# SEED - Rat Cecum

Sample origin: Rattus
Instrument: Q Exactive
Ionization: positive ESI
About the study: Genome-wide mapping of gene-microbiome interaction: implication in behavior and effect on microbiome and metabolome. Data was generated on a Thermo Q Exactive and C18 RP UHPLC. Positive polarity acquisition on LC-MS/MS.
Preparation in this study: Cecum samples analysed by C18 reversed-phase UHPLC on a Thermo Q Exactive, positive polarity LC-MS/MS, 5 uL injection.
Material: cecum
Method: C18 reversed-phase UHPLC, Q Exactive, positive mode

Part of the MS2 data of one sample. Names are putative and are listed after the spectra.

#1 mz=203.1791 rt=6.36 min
81.0701 8 <C6H9+ (C9H14 lost)>; 93.0697 6 <C7H9+ (C8H14 lost)>; 95.0854 34 <C7H11+ (C8H12 lost)>; 105.0700 15 <C8H9+ (C7H14 lost)>;
107.0855 21 <C8H11+ (C7H12 lost)>; 109.1011 22 <C8H13+ (C7H10 lost)>; 111.9685 9; 119.0853 23 <C9H11+ (C6H12 lost)>;
121.1010 22 <C9H13+ (C6H10 lost)>; 132.8914 3; 133.1008 29 <C10H13+ (C5H10 lost)>; 135.1170 4 <C10H15+ (C5H8 lost)>;
145.1015 4 <C11H13+ (C4H10 lost)>; 147.1165 49 <C11H15+ (C4H8 lost)>; 157.1012 5; 159.1170 15 <C12H15+ (C3H8 lost)>;
160.1202 5; 161.1319 25 <C12H17+ (C3H6 lost)>; 176.1192 4; 185.1329 5;
197.7678 4; 203.1794 100 <C15H23+ precursor>
#2 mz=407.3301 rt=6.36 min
95.0855 44 <C7H11+>; 105.0696 15 <C8H9+>; 107.0853 42 <C8H11+>; 109.1012 41 <C8H13+>;
119.0854 25 <C9H11+>; 121.1012 26 <C9H13+>; 145.1010 31 <C11H13+>; 147.1164 13 <C11H15+>;
149.1323 36 <C11H17+>; 159.1166 33 <C12H15+>; 171.1167 15 <C13H15+>; 173.1318 45 <C13H17+>;
175.1479 29 <C13H19+>; 177.1636 41 <C13H21+>; 187.1471 21 <C14H19+>; 189.1633 28 <C14H21+>;
199.1474 61 <C15H19+>; 201.1634 25 <C15H21+>; 213.1630 15 <C16H21+ (C13H22O lost)>; 215.1794 15 <C16H23+ (C13H20O lost)>;
389.3161 14; 407.3296 100 <C29H43O+ precursor>
#3 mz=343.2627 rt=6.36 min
81.0701 11 <C6H9+>; 95.0850 58 <C7H11+>; 107.0855 14 <C8H11+>; 109.1011 86 <C8H13+>;
119.0856 17 <C9H11+>; 121.1010 73 <C9H13+>; 123.1166 45 <C9H15+>; 133.1009 14 <C10H13+>;
135.1169 12 <C10H15+>; 137.1323 12 <C10H17+>; 145.1011 14 <C11H13+ (C12H22O2 lost)>; 159.1168 13 <C12H15+ (C11H20O2 lost)>;
161.1323 100 <C12H17+ (C11H18O2 lost)>; 171.1164 15 <C13H15+ (C10H20O2 lost)>; 173.1320 12 <C13H17+ (C10H18O2 lost)>; 175.1470 13 <C13H19+ (C10H16O2 lost)>;
185.1312 10 <C14H17+ (C9H18O2 lost)>; 203.1422 10 <C14H19O+ (C9H16O lost)>; 221.1532 31 <C14H21O2+ (C9H14 lost)>; 332.2371 9;
332.3427 8; 343.2631 42 <C23H35O2+ precursor>
#4 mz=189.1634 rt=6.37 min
67.0545 2 <C5H7+ (C9H14 lost)>; 81.0699 13 <C6H9+ (C8H12 lost)>; 90.9121 2; 91.0542 2 <C7H7+ (C7H14 lost)>;
95.0854 16 <C7H11+ (C7H10 lost)>; 105.0695 17 <C8H9+ (C6H12 lost)>; 107.0855 11 <C8H11+ (C6H10 lost)>; 108.0893 2;
109.1009 7 <C8H13+ (C6H8 lost)>; 119.0854 30 <C9H11+ (C5H10 lost)>; 121.1010 3 <C9H13+ (C5H8 lost)>; 128.0627 2;
129.1673 2; 133.1008 34 <C10H13+ (C4H8 lost)>; 142.0024 2; 147.1167 25 <C11H15+ (C3H6 lost)>;
149.0231 13; 161.1324 10 <C12H17+ (C2H4 lost)>; 165.0354 2; 172.0871 2;
189.1634 100 <C14H21+ precursor>
#5 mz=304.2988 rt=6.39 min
58.0656 24 <C3H8N+>; 91.0541 60 <C7H7+>; 212.2373 30 <C14H30N+ (C7H8 lost)>; 220.7920 3;
235.8729 3; 262.2540 5; 293.8433 3; 304.2985 100 <C21H38N+ precursor>
#6 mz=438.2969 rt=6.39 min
58.0655 2; 69.0700 4; 81.0698 2 <C6H9+>; 83.0856 4 <C6H11+>;
84.0808 14 <C5H10N+>; 95.0853 5 <C7H11+>; 97.1011 3 <C7H13+>; 121.1012 2;
155.0102 5 <C3H8O5P+>; 175.1477 4; 185.1334 2; 187.1481 4;
201.1634 2; 233.1522 2; 266.2837 100 <C18H36N+ (C3H9O6P lost)>; 267.2870 11;
284.2941 41 <C18H38NO+ (C3H7O5P lost)>; 285.2975 2; 364.2598 4 <C18H39NO4P+ (C3H6O2 lost)>; 420.2871 15 <C21H43NO5P+ (H2O lost)>;
421.2969 2; 438.2978 15 <C21H45NO6P+ precursor>
#7 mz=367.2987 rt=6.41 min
83.9794 5; 86.0134 4; 105.0696 6 <C8H9+>; 107.0854 10 <C8H11+>;
110.0775 5; 121.1014 8 <C9H13+>; 159.1165 100 <C12H15+>; 160.1195 5;
161.1327 6 <C12H17+>; 173.1321 11 <C13H17+ (C13H22O lost)>; 213.1638 5 <C16H21+ (C10H18O lost)>; 367.2979 64 <C26H39O+ precursor>
#8 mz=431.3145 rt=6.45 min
81.0698 3; 85.0648 8 <C5H9O+>; 95.0852 4; 107.0854 10 <C8H11+>;
109.1011 4; 113.0596 7 <C6H9O2+>; 121.1008 12 <C9H13+>; 133.1010 4;
145.1013 3; 147.1169 11 <C11H15+>; 157.1007 16 <C12H13+>; 159.1163 12 <C12H15+>;
171.1161 2; 175.1115 7 <C12H15O+>; 197.1324 3; 253.1945 55 <C19H25+ (C8H18O4 lost)>;
254.1983 9; 271.2048 100 <C19H27O+ (C8H16O3 lost)>; 272.2064 12; 355.2625 10 <C24H35O2+ (C3H8O2 lost)>;
413.3050 23 <C27H41O3+ (H2O lost)>; 431.3139 7 <C27H43O4+ precursor>
#9 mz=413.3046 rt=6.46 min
52.0758 3; 67.0542 6 <C5H7+>; 91.9147 4; 92.9971 4;
107.0854 6 <C8H11+>; 109.1007 6 <C8H13+>; 121.1007 9 <C9H13+>; 133.1012 5 <C10H13+>;
145.1010 6 <C11H13+>; 147.1165 9 <C11H15+>; 151.1448 4; 157.1010 30 <C12H13+>;
159.1167 10 <C12H15+>; 171.1171 8 <C13H15+>; 175.1116 5 <C12H15O+>; 211.1478 6 <C16H19+>;
253.1946 61 <C19H25+ (C8H16O3 lost)>; 254.1985 5; 271.2050 100 <C19H27O+ (C8H14O2 lost)>; 272.2088 7;
413.3035 15 <C27H41O3+ precursor>
#10 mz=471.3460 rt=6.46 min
73.0780 6; 80.8994 5; 86.8742 5; 121.1011 6 <C9H13+>;
125.1240 6; 135.1165 8 <C10H15+>; 139.0756 6 <C8H11O2+>; 175.1481 13 <C13H19+>;
189.1638 37 <C14H21+>; 207.1744 6 <C14H23O+>; 217.1588 8 <C15H21O+>; 235.1691 10 <C15H23O2+>;
272.2076 6; 292.1603 6; 406.4894 6; 415.9805 7;
425.3399 10 <C29H45O2+ (CH2O2 lost)>; 465.7839 6; 471.3477 100 <C30H47O4+ precursor>
#11 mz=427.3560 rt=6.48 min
81.0701 21 <C6H9+>; 95.0855 65 <C7H11+>; 105.0700 19 <C8H9+>; 107.0854 50 <C8H11+>;
109.1011 19 <C8H13+>; 119.0856 82 <C9H11+>; 121.1008 41 <C9H13+>; 133.1011 20 <C10H13+>;
135.1167 40 <C10H15+>; 145.1009 17 <C11H13+>; 149.1324 20 <C11H17+>; 159.1164 38 <C12H15+>;
161.1324 43 <C12H17+>; 175.1479 43 <C13H19+>; 177.1630 21 <C13H21+>; 187.1478 17 <C14H19+>;
189.1633 47 <C14H21+>; 201.1635 63 <C15H21+>; 215.1785 15 <C16H23+>; 217.1591 48 <C15H21O+>;
219.1739 100 <C15H23O+>; 233.1903 14 <C16H25O+ (C13H22O lost)>
#12 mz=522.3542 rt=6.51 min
86.0964 27 <C5H12N+>; 104.1068 100 <C5H14NO+>; 160.9992 5 <C5H6O4P+>; 184.0730 98 <C5H15NO4P+>
#13 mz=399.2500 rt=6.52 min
55.0546 48 <C4H7+>; 57.0703 92 <C4H9+>; 83.0856 28 <C6H11+>; 98.9840 25 <H4O4P+>;
101.0956 50 <C6H13O+>; 143.0103 20 <C2H8O5P+>; 199.0727 100 <C6H16O5P+>; 246.1913 7;
299.1613 27 <C12H28O6P+ (C6H12O lost)>; 341.2148 6; 348.1086 5; 399.2513 22 <C18H40O7P+ precursor>
#14 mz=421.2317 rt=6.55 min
141.0879 3 <C6H14NaO2+>; 146.9814 53 <C2H5NaO4P+>; 203.0439 10 <C6H13NaO4P+>; 221.0547 16 <C6H15NaO5P+>;
321.1431 38 <C12H27NaO6P+ (C6H12O lost)>; 322.1450 2; 421.2315 100 <C18H39NaO7P+ precursor>
#15 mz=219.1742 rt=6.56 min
57.0703 12 <C4H9+ (C11H14O lost)>; 81.1035 6; 119.0852 8 <C9H11+ (C6H12O lost)>; 131.9846 7;
148.1109 7; 173.1318 6 <C13H17+ (C2H6O lost)>; 176.1427 9; 201.1638 13 <C15H21+ (H2O lost)>;
219.1748 100 <C15H23O+ precursor>
#16 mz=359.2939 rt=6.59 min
67.0544 16 <C5H7+>; 81.0699 50 <C6H9+>; 83.0854 12 <C6H11+>; 93.0698 21 <C7H9+>;
95.0853 63 <C7H11+>; 107.0853 39 <C8H11+>; 109.1009 40 <C8H13+>; 121.1009 50 <C9H13+>;
123.1165 12 <C9H15+>; 133.1010 11 <C10H13+>; 135.1165 76 <C10H15+>; 147.1164 17 <C11H15+>;
149.1322 53 <C11H17+>; 161.1321 12 <C12H17+ (C12H22O2 lost)>; 163.1480 29 <C12H19+ (C12H20O2 lost)>; 177.1272 12 <C12H17O+ (C12H22O lost)>;
177.1631 13 <C13H21+ (C11H18O2 lost)>; 181.1219 12 <C11H17O2+ (C13H22 lost)>; 189.1636 15 <C14H21+ (C10H18O2 lost)>; 195.1375 20 <C12H19O2+ (C12H20 lost)>;
249.1843 15 <C16H25O2+ (C8H14 lost)>; 359.2938 100 <C24H39O2+ precursor>
#17 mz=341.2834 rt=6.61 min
81.0697 14 <C6H9+>; 93.0697 6 <C7H9+>; 95.0854 14 <C7H11+>; 107.0855 7 <C8H11+>;
109.1009 14 <C8H13+>; 121.1011 12 <C9H13+>; 135.1165 16 <C10H15+>; 145.1010 6 <C11H13+ (C13H24O lost)>;
147.1165 16 <C11H15+ (C13H22O lost)>; 149.1323 11 <C11H17+ (C13H20O lost)>; 159.1166 14 <C12H15+ (C12H22O lost)>; 161.1326 6 <C12H17+ (C12H20O lost)>;
175.1478 11 <C13H19+ (C11H18O lost)>; 187.1479 6 <C14H19+ (C10H18O lost)>; 189.1636 6 <C14H21+ (C10H16O lost)>; 201.1628 6 <C15H21+ (C9H16O lost)>;
213.1635 15 <C16H21+ (C8H16O lost)>; 215.1804 6; 227.1794 12 <C17H23+ (C7H14O lost)>; 229.1942 11 <C17H25+ (C7H12O lost)>;
323.2728 82 <C24H35+ (H2O lost)>; 341.2830 100 <C24H37O+ precursor>
#18 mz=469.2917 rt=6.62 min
55.0547 3; 57.0340 3; 57.0702 3; 69.0700 5 <C5H9+>;
81.9109 2; 83.0853 3; 97.1010 4 <C7H13+>; 97.9530 2;
98.9841 54 <H4O4P+>; 111.1171 3; 130.8623 3; 155.0101 100 <C3H8O5P+>;
173.0211 14 <C3H10O6P+>; 194.9416 2; 229.0469 10 <C6H14O7P+>
#19 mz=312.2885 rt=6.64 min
55.0546 7 <C4H7+>; 57.0703 5 <C4H9+>; 60.0447 66 <C2H6NO+>; 67.0544 15 <C5H7+>;
69.0698 4 <C5H9+>; 71.0855 3 <C5H11+>; 81.0699 23 <C6H9+>; 83.0856 12 <C6H11+>;
84.9596 5; 95.0855 24 <C7H11+>; 97.1011 6 <C7H13+>; 108.0115 4;
109.1012 15 <C8H13+>; 111.8400 3; 123.1165 3 <C9H15+ (C10H23NO2 lost)>; 192.9101 3;
248.9001 13; 252.2679 33 <C17H34N+ (C2H4O2 lost)>; 266.9100 3; 270.2783 19 <C17H36NO+ (C2H2O lost)>;
294.2787 18 <C19H36NO+ (H2O lost)>; 312.2886 100 <C19H38NO2+ precursor>
#20 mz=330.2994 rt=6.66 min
55.0545 3; 60.0447 62 <C2H6NO+>; 67.0545 16 <C5H7+>; 68.0374 3;
69.0701 6 <C5H9+>; 70.0656 4; 81.0700 24 <C6H9+>; 83.0857 3;
88.0001 3; 95.0854 22 <C7H11+>; 97.1009 4 <C7H13+>; 109.1008 15 <C8H13+>;
163.1979 4; 241.8887 4; 252.2681 48 <C17H34N+ (C2H6O3 lost)>; 270.2782 29 <C17H36NO+ (C2H4O2 lost)>;
294.2780 16 <C19H36NO+ (2 H2O lost)>; 312.2885 100 <C19H38NO2+ (H2O lost)>; 313.2929 6
#21 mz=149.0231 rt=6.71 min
65.0389 4 <C5H5+ (C3O3 lost)>; 67.0545 1; 69.0701 1; 79.0542 2;
81.0699 5; 93.0333 2 <C6H5O+ (C2O2 lost)>; 93.0697 6; 98.0359 1;
107.0854 7; 111.0438 2; 121.0282 24 <C7H5O2+ (CO lost)>; 121.1008 3;
122.0316 1; 149.0231 100 <C8H5O3+ precursor>
#22 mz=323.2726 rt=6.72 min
81.0700 8 <C6H9+>; 95.0854 9 <C7H11+>; 105.0697 5 <C8H9+>; 107.0854 4 <C8H11+>;
109.1012 8 <C8H13+>; 119.0854 4 <C9H11+>; 121.1011 7 <C9H13+>; 133.1008 5 <C10H13+ (C14H22 lost)>;
135.1165 8 <C10H15+ (C14H20 lost)>; 147.1165 4 <C11H15+ (C13H20 lost)>; 159.1161 7 <C12H15+ (C12H20 lost)>; 161.1322 6 <C12H17+ (C12H18 lost)>;
173.1324 4 <C13H17+ (C11H18 lost)>; 187.1473 6 <C14H19+ (C10H16 lost)>; 189.1640 4 <C14H21+ (C10H14 lost)>; 199.1475 5 <C15H19+ (C9H16 lost)>;
213.1633 17 <C16H21+ (C8H14 lost)>; 215.1800 5 <C16H23+ (C8H12 lost)>; 227.1788 10 <C17H23+ (C7H12 lost)>; 241.1951 5 <C18H25+ (C6H10 lost)>;
267.2100 5 <C20H27+ (C4H8 lost)>; 323.2728 100 <C24H35+ precursor>
#23 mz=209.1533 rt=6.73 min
67.0546 9 <C5H7+ (C8H14O2 lost)>; 81.0699 23 <C6H9+ (C7H12O2 lost)>; 84.9596 61; 93.0699 13 <C7H9+ (C6H12O2 lost)>;
95.0854 72 <C7H11+ (C6H10O2 lost)>; 107.0855 42 <C8H11+ (C5H10O2 lost)>; 109.1011 28 <C8H13+ (C5H8O2 lost)>; 111.0789 6;
117.9593 28; 121.1017 13 <C9H13+ (C4H8O2 lost)>; 135.1160 6 <C10H15+ (C3H6O2 lost)>; 147.1168 9 <C11H15+ (C2H6O2 lost)>;
149.0594 7; 149.1324 100 <C11H17+ (C2H4O2 lost)>; 163.1477 13 <C12H19+ (CH2O2 lost)>; 173.1319 10 <C13H17+ (2 H2O lost)>;
191.1429 38 <C13H19O+ (H2O lost)>; 209.1538 37 <C13H21O2+ precursor>
#24 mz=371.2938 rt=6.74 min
81.0701 37 <C6H9+>; 91.0574 18; 93.0701 15 <C7H9+>; 95.0854 24 <C7H11+>;
107.0856 20 <C8H11+>; 109.1012 23 <C8H13+>; 115.0754 8 <C6H11O2+>; 119.0853 9 <C9H11+>;
121.1012 21 <C9H13+>; 133.1009 7 <C10H13+>; 135.1164 26 <C10H15+>; 145.1006 8 <C11H13+>;
147.1165 23 <C11H15+>; 149.1323 24 <C11H17+>; 161.1324 22 <C12H17+>; 175.1478 16 <C13H19+ (C12H20O2 lost)>;
201.1629 7 <C15H21+ (C10H18O2 lost)>; 215.1795 22 <C16H23+ (C9H16O2 lost)>; 235.1693 9 <C15H23O2+ (C10H16 lost)>; 261.1844 15 <C17H25O2+ (C8H14 lost)>;
275.2001 15 <C18H27O2+ (C7H12 lost)>; 371.2946 100 <C25H39O2+ precursor>
#25 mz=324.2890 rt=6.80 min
56.0499 2 <C3H6N+>; 57.0702 2 <C4H9+>; 60.0447 5 <C2H6NO+>; 67.0545 4 <C5H7+>;
69.0700 2 <C5H9+>; 79.0541 3 <C6H7+>; 81.0699 3 <C6H9+>; 82.0651 7;
83.0856 2 <C6H11+>; 93.0698 3 <C7H9+>; 95.0854 4 <C7H11+>; 107.0853 2 <C8H11+>;
109.1006 2 <C8H13+>; 121.1009 5 <C9H13+>; 135.1166 3 <C10H15+ (C10H23NO2 lost)>; 252.2681 11 <C17H34N+ (C3H4O2 lost)>;
264.2680 100 <C18H34N+ (C2H4O2 lost)>; 265.2726 10; 282.2776 3 <C18H36NO+ (C2H2O lost)>; 294.2783 2 <C19H36NO+ (CH2O lost)>;
306.2778 6 <C20H36NO+ (H2O lost)>; 324.2889 2 <C20H38NO2+ precursor>

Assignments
1 (203.1791): Composition C15H23+; not identified further. (p = 1.00)
2 (407.3301): Composition C29H43O+; not identified further. (p = 0.99)
3 (343.2627): Composition C23H35O2+; not identified further.
4 (189.1634): Composition C14H21+; not identified further. (p = 1.00).
Possible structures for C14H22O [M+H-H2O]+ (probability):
- C=C(C)C1CCC2(C)CCC(O)C=C2C1, p=0.09
- CC1(O)CCC2C=CCC3C(C21)C3(C)C (in silico), p=0.03
- CC1=CC2(C=CC(C)O2)C(C(C)C)CC1, p=0.03
- other, p=0.85
5 (304.2988): Benzododecinium, CCCCCCCCCCCC[N+](C)(C)Cc1ccccc1 or a close isomer (C21H38N, [M]+). Likely class: Benzene and substituted derivatives. (p = 0.96).
Possible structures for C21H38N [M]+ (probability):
- Benzododecinium, CCCCCCCCCCCC[N+](C)(C)Cc1ccccc1, p=0.96
- other, p=0.04
6 (438.2969): C21H44NO6P, [M+H]+: LPE O-16:1 or an isomer (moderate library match). Class: ether lysophosphatidylethanolamine.
7 (367.2987): Best ion formula, uncertain: C26H39O+.
8 (431.3145): Composition C27H43O4+; not identified further. Likely class: Steroids and steroid derivatives.
9 (413.3046): Composition C27H41O3+; not identified further. Likely class: Steroids and steroid derivatives.
Possible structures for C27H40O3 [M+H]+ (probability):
- C=C1CCC2(OC1)OC1CC3C4CC=C5CCCC(O)C5(C)C4CCC3(C)C1C2C, p=0.24
- Episceptrumgenin, C=C1CCC2(OC1)OC1CC3C4CC=C5CC(O)CCC5(C)C4CCC3(C)C1C2C, p=0.19
- other, p=0.57
10 (471.3460): Composition C30H47O4+; not identified further.
Possible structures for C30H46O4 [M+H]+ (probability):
- CC1(OC=O)CCC2(C)CCC3(C)C(=CC(=O)C4C5(C)CCC(O)C(C)(C)C5CCC43C)C2C1, p=0.13
- CC1(C)CCC2(C(=O)O)CCC3(C)C(=CC(=O)C4C5(C)CCC(O)C(C)(C)C5CCC43C)C2C1, p=0.09
- enoxolone, CC1(C(=O)O)CCC2(C)CCC3(C)C(=CC(=O)C4C5(C)CCC(O)C(C)(C)C5CCC43C)C2C1, p=0.08
- other, p=0.70
11 (427.3560): Composition C29H47O2+; not identified further. Likely class: Prenol lipids.
12 (522.3542): Composition C26H53NO7P+; not identified further. Likely class: Glycerophospholipids. (p = 1.00)
13 (399.2500): [M+H]+ of C18H39O7P: Tri(butoxyethyl)phosphate, CCCCOCCOP(=O)(OCCOCCCC)OCCOCCCC. Likely class: Organic phosphoric acids and derivatives.
Possible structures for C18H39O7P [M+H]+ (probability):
- Tri(butoxyethyl)phosphate, CCCCOCCOP(=O)(OCCOCCCC)OCCOCCCC, p=0.97
- other, p=0.03
14 (421.2317): Likely formula C18H39O7P ([M+Na]+, ion C18H39NaO7P+). Likely class: Organic phosphoric acids and derivatives.
Possible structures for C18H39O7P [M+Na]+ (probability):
- Tri(butoxyethyl)phosphate, CCCCOCCOP(=O)(OCCOCCCC)OCCOCCCC, p=0.17
- other, p=0.83
15 (219.1742): Composition C15H23O+; not identified further.
Possible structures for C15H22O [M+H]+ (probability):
- CC1=CC23OC(CCC2(C)C)C(C)=C3CC1, p=0.09
- 2-(5-tert-butyl-2-methylphenyl)-2-methyloxetane, Cc1ccc(C(C)(C)C)cc1C1(C)CCO1, p=0.04
- other, p=0.87
16 (359.2939): C24H40O3, seen as [M+H-H2O]+. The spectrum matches Lithocholic acid, CC(CCC(=O)O)C1CCC2C3CCC4CC(O)CCC4(C)C3CCC12C (MSI level 2). (Steroids and steroid derivatives)
17 (341.2834): Composition C24H37O+; not identified further. Likely class: Steroids and steroid derivatives. (p = 1.00).
Possible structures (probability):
- CC(CCC=O)C1CCC2C3CCC4CC(O)CCC4(C)C3=CCC12C as [M+H-H2O]+, p=0.04
- CC(=O)CCCC1CCC2C3CC=C4CC(O)CCC4(C)C3CCC12C as [M+H-H2O]+, p=0.03
- Lithocholic acid, CC(CCC(=O)O)C1CCC2C3CCC4CC(O)CCC4(C)C3CCC12C as [M+H-2H2O]+, p=0.03
- other, p=0.90
18 (469.2917): [M+H]+ of LPG O-16:1, C22H45O8P. (p = 0.92)
19 (312.2885): Composition C19H38NO2+; not identified further.
20 (330.2994): Likely formula C19H39NO3 ([M+H]+, ion C19H40NO3+). Likely class: Sphingolipids.
21 (149.0231): Composition C8H5O3+; not identified further. (p = 1.00)
22 (323.2726): Composition C24H35+; not identified further. (p = 0.94)
23 (209.1533): Composition C13H21O2+; not identified further. (p = 1.00)
24 (371.2938): Composition C25H39O2+; not identified further. Likely class: Steroids and steroid derivatives.
25 (324.2890): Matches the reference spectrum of Cer 18:1;O2/2:0: C20H39NO3, ion [M+H-H2O]+. (ceramide)
